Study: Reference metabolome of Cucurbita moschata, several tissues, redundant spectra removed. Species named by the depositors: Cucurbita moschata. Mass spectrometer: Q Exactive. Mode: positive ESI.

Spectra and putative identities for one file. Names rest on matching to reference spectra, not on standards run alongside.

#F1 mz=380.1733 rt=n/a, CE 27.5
380.173: 10 = precursor;
324.092: 1;
138.103: 100 = C7H12N3+;
114.066: 10 = C4H8N3O+;
110.072: 1;
100.051: 2;
96.056: 39 = C4H6N3+;
70.041: 2;
69.071: 4 = C5H9+;
57.071: 1
Annotation?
C19H27ClN3O3+; most likely C19H26ClN3O3 as [M+H]+. No structure assigned. (p = 0.96)

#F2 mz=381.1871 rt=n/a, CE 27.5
261.144: 45 = C11H21N2O5+;
219.134: 77 = C9H19N2O4+;
132.102: 57 = C6H14NO2+;
120.081: 43 = C8H10N+;
102.055: 70 = C4H8NO2+;
86.097: 100 = C5H12N+;
84.081: 67 = C5H10N+;
84.045: 49 = C4H6NO+;
70.066: 90 = C4H8N+;
60.045: 64 = C2H6NO+
What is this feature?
C15H29N2O9+; most likely C15H28N2O9 as [M+H]+. No structure assigned. (p = 0.96)

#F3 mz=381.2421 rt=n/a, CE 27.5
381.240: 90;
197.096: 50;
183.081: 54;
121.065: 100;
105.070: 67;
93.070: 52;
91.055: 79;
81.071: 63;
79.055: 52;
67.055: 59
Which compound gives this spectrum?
Unknown.

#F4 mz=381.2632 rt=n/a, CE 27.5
381.266: 55 = precursor;
275.201: 44 = C18H27O2+;
133.101: 56 = C10H13+;
119.086: 64 = C9H11+;
107.086: 56 = C8H11+;
105.070: 100 = C8H9+;
93.070: 51 = C7H9+;
91.055: 84 = C7H7+;
79.055: 64 = C6H7+;
67.055: 88 = C5H7+
What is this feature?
The ion is C22H37O5+. (p = 1.00)

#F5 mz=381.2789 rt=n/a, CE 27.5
381.279: 59 = precursor;
363.268: 24;
109.102: 19 = C8H13+;
107.086: 19 = C8H11+;
105.070: 22 = C8H9+;
95.086: 20 = C7H11+;
95.050: 90 = C6H7O+;
93.070: 17 = C7H9+;
69.034: 100 = C4H5O+;
67.055: 38 = C5H7+
Which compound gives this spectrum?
The ion is C26H37O2+. (p = 0.99)

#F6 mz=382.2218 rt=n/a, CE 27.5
382.222: 44 = precursor;
364.212: 5 = C20H30NO5+;
322.201: 8;
304.191: 5 = C18H26NO3+;
262.165: 5 = C12H24NO5+;
184.133: 8 = C10H18NO2+;
121.065: 100 = C8H9O+;
103.055: 9 = C8H7+;
93.070: 14 = C7H9+;
91.055: 8 = C7H7+
Best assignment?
Ion formula probably C20H32NO6+. (p = 0.65)

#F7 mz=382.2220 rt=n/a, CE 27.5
382.222: 39 = precursor;
364.211: 4;
322.201: 8;
304.190: 11;
262.165: 3;
184.133: 9 = C10H18NO2+;
121.065: 100 = C8H9O+;
103.055: 7 = C8H7+;
93.070: 14 = C7H9+;
91.055: 7 = C7H7+
Annotation?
Ion formula probably C20H32NO6+. (p = 0.65)

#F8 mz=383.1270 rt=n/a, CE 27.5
251.070: 41 = C8H15N2O5S+;
133.065: 100 = C9H9O+;
130.050: 14 = C5H8NO3+;
122.027: 32 = C3H8NO2S+;
110.072: 6;
105.070: 37 = C8H9+;
86.097: 10 = C5H12N+;
84.081: 8 = C5H10N+;
84.045: 28 = C4H6NO+;
70.066: 24 = C4H8N+
Identity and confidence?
C17H23N2O6S+; most likely C17H22N2O6S as [M+H]+. No structure assigned. (p = 0.95).
Chance of each structure for C17H22N2O6S [M+H]+: O=C(CCC(NCC=Cc1ccc(O)cc1)C(=O)O)NC(CS)C(=O)O (in silico): 0.19; NC(CCC(=O)NC(CSCC=Cc1ccc(O)cc1)C(=O)O)C(=O)O: 0.14; other: 0.67

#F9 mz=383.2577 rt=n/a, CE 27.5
383.258: 81 = precursor;
221.154: 77 = C14H21O2+;
157.101: 45 = C12H13+;
138.103: 76;
121.102: 47 = C9H13+;
119.086: 56 = C9H11+;
105.070: 81 = C8H9+;
93.070: 100 = C7H9+;
91.055: 50 = C7H7+;
81.071: 46 = C6H9+
Identity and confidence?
C25H35O3+; most likely C25H34O3 as [M+H]+. No structure assigned. (p = 0.74).
Chance of each structure for C25H34O3 [M+H]+: 5,6-epoxy-3-hydroxy-5,6-dihydro-12'-apo-beta-caroten-12'-al, CC(C=O)=CC=CC=C(C)C=CC=C(C)C=CC12OC1(C)CC(O)CC2(C)C: 0.25; CC(C=O)=CC=CC=C(C)C=CC=C(C)C=C=C1C(C)(C)CC(O)CC1(C)O: 0.04; CC(C=CC=C(C)C=CC1=C(C)C(=O)C(O)CC1(C)C)=CC=CC=C(C)CO (in silico): 0.03; other: 0.68

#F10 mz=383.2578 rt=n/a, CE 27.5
383.257: 73 = precursor;
221.154: 84 = C14H21O2+;
165.091: 45 = C10H13O2+;
121.101: 43 = C9H13+;
119.086: 56 = C9H11+;
107.049: 62 = C7H7O+;
105.070: 77 = C8H9+;
95.086: 49 = C7H11+;
93.070: 100 = C7H9+;
91.055: 48 = C7H7+
Which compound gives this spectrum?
C25H35O3+; most likely C25H34O3 as [M+H]+. No structure assigned. (p = 0.74).
Chance of each structure for C25H34O3 [M+H]+: 5,6-epoxy-3-hydroxy-5,6-dihydro-12'-apo-beta-caroten-12'-al, CC(C=O)=CC=CC=C(C)C=CC=C(C)C=CC12OC1(C)CC(O)CC2(C)C: 0.25; CC(C=O)=CC=CC=C(C)C=CC=C(C)C=C=C1C(C)(C)CC(O)CC1(C)O: 0.04; CC(C=CC=C(C)C=CC1=C(C)C(=O)C(O)CC1(C)C)=CC=CC=C(C)CO (in silico): 0.03; other: 0.68

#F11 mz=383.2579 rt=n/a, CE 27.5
383.257: 65 = precursor;
221.154: 76;
121.101: 48 = C9H13+;
119.086: 56 = C9H11+;
107.086: 47 = C8H11+;
105.070: 94 = C8H9+;
93.070: 100 = C7H9+;
91.055: 55 = C7H7+;
70.041: 48;
67.055: 44 = C5H7+
Best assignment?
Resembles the [M+H-H2O]+ spectrum of 5-[2-(furan-3-yl)ethyl]-8-hydroxy-5,6,8a-trimethyl-3,4,4a,6,7,8-hexahydronaphthalene-1-carboxylic acid (CC1CC(O)C2(C)C(C(=O)O)=CCCC2C1(C)CCc1ccoc1, m/z 315.1955); the precursor differs by +C5H8. That gives C25H35O3+. The link is tentative.

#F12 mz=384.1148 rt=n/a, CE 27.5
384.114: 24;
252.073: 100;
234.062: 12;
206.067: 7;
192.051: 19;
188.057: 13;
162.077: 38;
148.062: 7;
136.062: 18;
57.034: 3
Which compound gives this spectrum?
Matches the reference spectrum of S-N6-succinyladenosine. Formula C14H17N5O8, ion [M+H]+, structure OC(=O)C(CC(=O)O)Nc1ncnc2c1ncn2C1OC(CO)C(O)C1O.

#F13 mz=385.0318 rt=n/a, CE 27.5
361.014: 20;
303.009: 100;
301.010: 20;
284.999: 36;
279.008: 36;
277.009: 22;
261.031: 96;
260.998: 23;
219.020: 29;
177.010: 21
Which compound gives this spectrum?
No annotation.

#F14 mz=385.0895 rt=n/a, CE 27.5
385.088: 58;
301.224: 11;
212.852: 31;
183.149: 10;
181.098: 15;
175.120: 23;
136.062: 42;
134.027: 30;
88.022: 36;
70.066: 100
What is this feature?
Unassigned.

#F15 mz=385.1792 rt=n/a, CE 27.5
367.168: 21;
261.127: 10 = C11H21N2O3S+;
255.116: 22 = C12H19N2O2S+;
149.074: 100 = C5H13N2OS+;
132.048: 12 = C5H10NOS+;
131.064: 12 = C5H11N2S+;
107.049: 90 = C7H7O+;
102.038: 18 = C4H8NS+;
78.038: 13 = C2H8NS+;
72.045: 9 = C3H6NO+
What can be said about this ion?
C18H29N2O5S+; most likely C18H28N2O5S as [M+H]+. No structure assigned. (p = 0.95)

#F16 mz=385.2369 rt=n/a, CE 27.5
385.237: 100 = precursor;
205.122: 55 = C13H17O2+;
159.117: 51 = C12H15+;
151.075: 83 = C9H11O2+;
145.101: 48 = C11H13+;
131.086: 40 = C10H11+;
119.086: 40 = C9H11+;
107.086: 41 = C8H11+;
105.070: 38 = C8H9+;
91.055: 50 = C7H7+
Best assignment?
The ion is C24H33O4+. (p = 1.00)

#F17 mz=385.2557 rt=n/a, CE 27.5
385.255: 80 = precursor;
368.230: 4;
183.149: 13 = C10H19N2O+;
175.119: 27 = C6H15N4O2+;
158.092: 5 = C6H12N3O2+;
116.071: 8 = C5H10NO2+;
107.049: 6 = C7H7O+;
86.097: 17 = C5H12N+;
70.066: 100 = C4H8N+;
60.056: 8
What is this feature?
C17H33N6O4+; most likely C17H32N6O4 as [M+H]+. No structure assigned. (p = 0.98).
Chance of each structure for C17H32N6O4 [M+H]+: prolylisoleucylarginine, CCC(C)C(NC(=O)C1CCCN1)C(=O)NC(CCCN=C(N)N)C(=O)O: 0.34; Pro-Leu-Arg, CC(C)CC(NC(=O)C1CCCN1)C(=O)NC(CCCN=C(N)N)C(=O)O: 0.05; other: 0.61

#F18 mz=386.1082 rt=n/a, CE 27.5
228.066: 22 = C13H10NO3+;
210.055: 28 = C13H8NO2+;
138.055: 45 = C7H8NO2+;
134.060: 19 = C8H8NO+;
132.045: 18 = C8H6NO+;
127.039: 25 = C6H7O3+;
120.045: 100 = C7H6NO+;
107.050: 17 = C7H7O+;
85.029: 47 = C4H5O2+;
69.034: 21 = C4H5O+
Which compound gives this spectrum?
Ion formula probably C16H20NO10+. (p = 0.82)

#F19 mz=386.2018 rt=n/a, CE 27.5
163.060: 24 = C6H11O5+;
145.050: 56 = C6H9O4+;
133.050: 33 = C5H9O4+;
127.039: 36 = C6H7O3+;
115.039: 28 = C5H7O3+;
97.029: 52 = C5H5O2+;
85.029: 100 = C4H5O2+;
73.029: 70 = C3H5O2+;
69.034: 32 = C4H5O+;
57.034: 16 = C3H5O+
What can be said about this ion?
C15H32NO10+; most likely C15H28O10 as [M+NH4]+. No structure assigned. (p = 0.98)

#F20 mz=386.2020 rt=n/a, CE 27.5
343.130: 34;
163.060: 22 = C6H11O5+;
145.050: 53 = C6H9O4+;
133.050: 28 = C5H9O4+;
127.039: 36 = C6H7O3+;
115.039: 26 = C5H7O3+;
97.029: 52 = C5H5O2+;
85.029: 100 = C4H5O2+;
73.029: 64 = C3H5O2+;
69.034: 33 = C4H5O+
What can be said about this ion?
C15H32NO10+; most likely C15H28O10 as [M+NH4]+. No structure assigned. (p = 0.97)
